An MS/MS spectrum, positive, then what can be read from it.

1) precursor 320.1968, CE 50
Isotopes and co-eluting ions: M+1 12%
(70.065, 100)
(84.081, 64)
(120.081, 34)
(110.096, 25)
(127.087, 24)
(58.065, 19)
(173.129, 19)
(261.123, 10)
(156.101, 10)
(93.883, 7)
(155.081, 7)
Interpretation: Ion formula probably C17H26N3O3+. RT = 6.2 min.
Annotated peaks: 58.065: C3H8N+ | 70.065: C4H8N+ | 84.081: C5H10N+ | 110.096: C7H12N+ | 120.081: C8H10N+ | 127.087: C6H11N2O+ | 155.081: C7H11N2O2+ | 156.101: C8H14NO2+ | 173.129: C8H17N2O2+ | 261.123: C14H17N2O3+ (C3H9N lost)

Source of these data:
Source: Escherichia coli
Acquired on: Thermo Orbitrap Exploris 240
Time: 4 h
Material: culture supernatant
Strain: clinical isolate
Dose: 4x MIC
Data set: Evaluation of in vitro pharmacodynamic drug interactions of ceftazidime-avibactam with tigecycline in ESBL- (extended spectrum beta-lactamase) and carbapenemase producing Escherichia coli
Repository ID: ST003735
